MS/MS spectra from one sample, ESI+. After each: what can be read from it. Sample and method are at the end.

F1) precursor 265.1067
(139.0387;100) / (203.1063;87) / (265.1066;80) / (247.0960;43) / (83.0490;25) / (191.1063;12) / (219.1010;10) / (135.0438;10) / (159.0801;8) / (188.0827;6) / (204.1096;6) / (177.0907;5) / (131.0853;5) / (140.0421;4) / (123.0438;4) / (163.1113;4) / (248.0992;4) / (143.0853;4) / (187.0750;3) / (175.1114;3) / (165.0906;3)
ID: Composition C14H17O5+; not identified further. Retention time: 262 s.
Annotated peaks: 83.0490 C5H7O+; 131.0853 C10H11+; 135.0438 C8H7O2+; 139.0387 C7H7O3+; 159.0801 C11H11O+; 177.0907 C11H13O2+ (loss of C3H4O3); 191.1063 C12H15O2+ (loss of C2H2O3); 203.1063 C13H15O2+ (loss of CH2O3); 219.1010 C13H15O3+ (loss of CH2O2); 247.0960 C14H15O4+ (loss of H2O); 265.1066 C14H17O5+ precursor

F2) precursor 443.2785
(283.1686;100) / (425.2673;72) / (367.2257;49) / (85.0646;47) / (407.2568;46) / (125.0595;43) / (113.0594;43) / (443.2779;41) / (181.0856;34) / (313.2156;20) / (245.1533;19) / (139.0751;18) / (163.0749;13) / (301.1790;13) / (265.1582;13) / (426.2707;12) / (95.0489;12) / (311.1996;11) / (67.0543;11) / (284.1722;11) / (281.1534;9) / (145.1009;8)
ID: Composition C27H39O5+; not identified further. Retention time: 263 s.
Annotated peaks: 67.0543 C5H7+; 85.0646 C5H9O+; 95.0489 C6H7O+; 113.0594 C6H9O2+; 125.0595 C7H9O2+; 139.0751 C8H11O2+; 145.1009 C11H13+; 163.0749 C10H11O2+; 181.0856 C10H13O3+; 245.1533 C16H21O2+; 265.1582 C19H21O+; 281.1534 C19H21O2+; 283.1686 C19H23O2+; 301.1790 C19H25O3+; 311.1996 C21H27O2+; 313.2156 C21H29O2+; 367.2257 C24H31O3+ (loss of C3H8O2); 407.2568 C27H35O3+ (loss of 2 H2O); 425.2673 C27H37O4+ (loss of H2O); 443.2779 C27H39O5+ precursor

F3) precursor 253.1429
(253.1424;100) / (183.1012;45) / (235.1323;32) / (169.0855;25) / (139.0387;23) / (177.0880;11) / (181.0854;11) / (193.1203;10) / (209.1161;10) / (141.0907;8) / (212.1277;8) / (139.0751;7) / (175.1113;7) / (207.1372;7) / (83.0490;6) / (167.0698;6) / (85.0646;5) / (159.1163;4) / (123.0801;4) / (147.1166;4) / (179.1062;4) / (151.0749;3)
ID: Likely formula C14H20O4 ([M+H]+, ion C14H21O4+). Retention time: 263 s.
Annotated peaks: 83.0490 C5H7O+; 85.0646 C5H9O+; 123.0801 C8H11O+; 139.0387 C7H7O3+; 139.0751 C8H11O2+; 141.0907 C8H13O2+; 147.1166 C11H15+; 151.0749 C9H11O2+; 159.1163 C12H15+ (loss of C2H6O4); 167.0698 C9H11O3+ (loss of C5H10O); 169.0855 C9H13O3+ (loss of C5H8O); 175.1113 C12H15O+ (loss of C2H6O3); 179.1062 C11H15O2+ (loss of C3H6O2); 181.0854 C10H13O3+ (loss of C4H8O); 183.1012 C10H15O3+ (loss of C4H6O); 207.1372 C13H19O2+ (loss of CH2O2); 209.1161 C12H17O3+ (loss of C2H4O); 235.1323 C14H19O3+ (loss of H2O); 253.1424 C14H21O4+ precursor

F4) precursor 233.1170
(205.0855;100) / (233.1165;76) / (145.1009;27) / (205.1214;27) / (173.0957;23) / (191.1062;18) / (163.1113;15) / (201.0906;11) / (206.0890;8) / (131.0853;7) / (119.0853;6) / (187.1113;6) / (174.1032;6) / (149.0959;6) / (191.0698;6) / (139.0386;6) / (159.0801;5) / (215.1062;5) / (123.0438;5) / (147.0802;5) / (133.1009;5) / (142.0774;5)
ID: Composition C14H17O3+; not identified further. Possibly formed in the source. Retention time: 268 s.
Annotated peaks: 119.0853 C9H11+; 123.0438 C7H7O2+; 131.0853 C10H11+; 133.1009 C10H13+; 139.0386 C7H7O3+ (loss of C7H10); 145.1009 C11H13+ (loss of C3H4O3); 147.0802 C10H11O+ (loss of C4H6O2); 149.0959 C10H13O+ (loss of C4H4O2); 159.0801 C11H11O+ (loss of C3H6O2); 163.1113 C11H15O+ (loss of C3H2O2); 173.0957 C12H13O+ (loss of C2H4O2); 187.1113 C13H15O+ (loss of CH2O2); 191.0698 C11H11O3+ (loss of C3H6); 191.1062 C12H15O2+ (loss of C2H2O); 201.0906 C13H13O2+ (loss of CH4O); 205.0855 C12H13O3+ (loss of C2H4); 205.1214 C13H17O2+ (loss of CO); 215.1062 C14H15O2+ (loss of H2O); 233.1165 C14H17O3+ precursor

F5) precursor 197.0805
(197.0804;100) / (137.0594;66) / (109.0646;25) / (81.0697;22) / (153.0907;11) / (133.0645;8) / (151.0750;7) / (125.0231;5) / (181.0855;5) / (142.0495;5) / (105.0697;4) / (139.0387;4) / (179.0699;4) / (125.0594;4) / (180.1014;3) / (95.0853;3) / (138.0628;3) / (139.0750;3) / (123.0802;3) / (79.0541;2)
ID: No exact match. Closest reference: Terrein, CCCC1CC(=O)C(=O)C1=O ([M+H]+ 155.0703), shifted by +42.0106 (+C2H2O). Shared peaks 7, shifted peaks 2. Ion C10H13O4+, neutral C10H12O4. Treat the relationship as a lead only. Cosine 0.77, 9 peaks. Retention time: 269 s.
Annotated peaks: 79.0541 C6H7+; 81.0697 C6H9+; 109.0646 C7H9O+ (loss of C3H4O3); 123.0802 C8H11O+ (loss of C2H2O3); 133.0645 C9H9O+ (loss of CH2O2 + H2O); 137.0594 C8H9O2+ (loss of C2H4O2); 151.0750 C9H11O2+ (loss of CH2O2); 179.0699 C10H11O3+ (loss of H2O); 197.0804 C10H13O4+ precursor

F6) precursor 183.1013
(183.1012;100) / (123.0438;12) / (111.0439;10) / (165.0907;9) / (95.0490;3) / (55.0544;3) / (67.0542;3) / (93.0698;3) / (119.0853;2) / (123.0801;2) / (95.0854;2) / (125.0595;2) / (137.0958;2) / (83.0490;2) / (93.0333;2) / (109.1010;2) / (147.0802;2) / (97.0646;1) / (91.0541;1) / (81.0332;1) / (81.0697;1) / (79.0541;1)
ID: Composition C10H15O3+; not identified further. Retention time: 270 s.
Annotated peaks: 55.0544 C4H7+; 67.0542 C5H7+; 79.0541 C6H7+; 81.0332 C5H5O+; 81.0697 C6H9+; 83.0490 C5H7O+; 91.0541 C7H7+ (loss of C3H8O3); 93.0333 C6H5O+ (loss of C4H10O2); 93.0698 C7H9+ (loss of C3H6O3); 95.0490 C6H7O+ (loss of C4H8O2); 95.0854 C7H11+ (loss of C3H4O3); 97.0646 C6H9O+ (loss of C4H6O2); 109.1010 C8H13+ (loss of C2H2O3); 111.0439 C6H7O2+ (loss of C4H8O); 119.0853 C9H11+ (loss of CH2O2 + H2O); 123.0438 C7H7O2+ (loss of C3H8O); 123.0801 C8H11O+ (loss of C2H4O2); 125.0595 C7H9O2+ (loss of C3H6O); 137.0958 C9H13O+ (loss of CH2O2); 147.0802 C10H11O+ (loss of 2 H2O); 165.0907 C10H13O2+ (loss of H2O); 183.1012 C10H15O3+ precursor

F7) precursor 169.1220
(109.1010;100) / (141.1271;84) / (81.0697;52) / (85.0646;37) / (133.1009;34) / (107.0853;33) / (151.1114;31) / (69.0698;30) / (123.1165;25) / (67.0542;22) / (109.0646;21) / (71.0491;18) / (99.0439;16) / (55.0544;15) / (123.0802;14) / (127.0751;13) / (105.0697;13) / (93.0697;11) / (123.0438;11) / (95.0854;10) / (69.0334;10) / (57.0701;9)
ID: Composition C10H17O2+; not identified further. Retention time: 270 s.
Annotated peaks: 55.0544 C4H7+; 57.0701 C4H9+; 67.0542 C5H7+; 69.0334 C4H5O+; 69.0698 C5H9+; 71.0491 C4H7O+ (loss of C6H10O); 81.0697 C6H9+ (loss of C4H8O2); 85.0646 C5H9O+ (loss of C5H8O); 93.0697 C7H9+ (loss of C3H8O2); 95.0854 C7H11+ (loss of C3H6O2); 99.0439 C5H7O2+ (loss of C5H10); 105.0697 C8H9+ (loss of C2H8O2); 107.0853 C8H11+ (loss of C2H6O2); 109.0646 C7H9O+ (loss of C3H8O); 109.1010 C8H13+ (loss of C2H4O2); 123.0802 C8H11O+ (loss of C2H6O); 123.1165 C9H15+ (loss of CH2O2); 127.0751 C7H11O2+ (loss of C3H6); 133.1009 C10H13+ (loss of 2 H2O); 141.1271 C9H17O+ (loss of CO); 151.1114 C10H15O+ (loss of H2O)

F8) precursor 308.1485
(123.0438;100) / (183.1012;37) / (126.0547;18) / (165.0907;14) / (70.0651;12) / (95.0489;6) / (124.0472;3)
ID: Composition C16H22NO5+; not identified further. Retention time: 271 s.
Annotated peaks: 70.0651 C4H8N+; 95.0489 C6H7O+; 123.0438 C7H7O2+; 126.0547 C6H8NO2+; 165.0907 C10H13O2+; 183.1012 C10H15O3+

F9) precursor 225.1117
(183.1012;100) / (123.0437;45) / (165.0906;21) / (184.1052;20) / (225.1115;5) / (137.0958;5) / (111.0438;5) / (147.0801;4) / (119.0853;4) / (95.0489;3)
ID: Likely formula C12H16O4 ([M+H]+, ion C12H17O4+). Retention time: 272 s.
Annotated peaks: 111.0438 C6H7O2+; 119.0853 C9H11+; 123.0437 C7H7O2+; 137.0958 C9H13O+ (loss of C3H4O3); 147.0801 C10H11O+ (loss of C2H6O3); 165.0906 C10H13O2+ (loss of C2H4O2); 183.1012 C10H15O3+ (loss of C2H2O); 225.1115 C12H17O4+ precursor

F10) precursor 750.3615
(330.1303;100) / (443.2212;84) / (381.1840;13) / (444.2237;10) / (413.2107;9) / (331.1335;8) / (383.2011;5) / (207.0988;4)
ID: No annotation. Retention time: 272 s.

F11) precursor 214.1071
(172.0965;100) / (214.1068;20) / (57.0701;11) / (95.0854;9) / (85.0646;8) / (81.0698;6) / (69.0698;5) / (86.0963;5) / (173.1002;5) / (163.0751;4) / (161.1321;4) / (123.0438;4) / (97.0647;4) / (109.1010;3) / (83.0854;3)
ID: Composition C10H16NO4+; not identified further. Retention time: 274 s.
Annotated peaks: 57.0701 C4H9+; 69.0698 C5H9+; 81.0698 C6H9+; 85.0646 C5H9O+; 86.0963 C5H12N+; 95.0854 C7H11+; 172.0965 C8H14NO3+ (loss of C2H2O); 214.1068 C10H16NO4+ precursor

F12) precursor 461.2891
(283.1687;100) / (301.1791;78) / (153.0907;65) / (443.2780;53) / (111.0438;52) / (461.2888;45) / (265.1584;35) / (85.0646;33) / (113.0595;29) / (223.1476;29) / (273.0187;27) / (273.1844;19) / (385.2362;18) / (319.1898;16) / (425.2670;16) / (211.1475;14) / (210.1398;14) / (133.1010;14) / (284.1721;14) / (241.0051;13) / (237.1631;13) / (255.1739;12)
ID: Composition C27H41O6+; not identified further. Retention time: 276 s.
Annotated peaks: 85.0646 C5H9O+; 111.0438 C6H7O2+; 113.0595 C6H9O2+; 133.1010 C10H13+; 153.0907 C9H13O2+; 210.1398 C16H18+•; 211.1475 C16H19+; 223.1476 C17H19+; 237.1631 C18H21+; 255.1739 C18H23O+; 273.1844 C18H25O2+; 283.1687 C19H23O2+; 301.1791 C19H25O3+; 319.1898 C19H27O4+; 385.2362 C24H33O4+ (loss of C3H8O2); 425.2670 C27H37O4+ (loss of 2 H2O); 443.2780 C27H39O5+ (loss of H2O); 461.2888 C27H41O6+ precursor

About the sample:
Species: Alternaria
Mass spectrometer: Q Exactive
Method: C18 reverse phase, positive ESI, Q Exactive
Time: 3 weeks
Extract: ethyl acetate
Material: fungal culture extract
Title: Chemical and Genetic Fungal Diversity
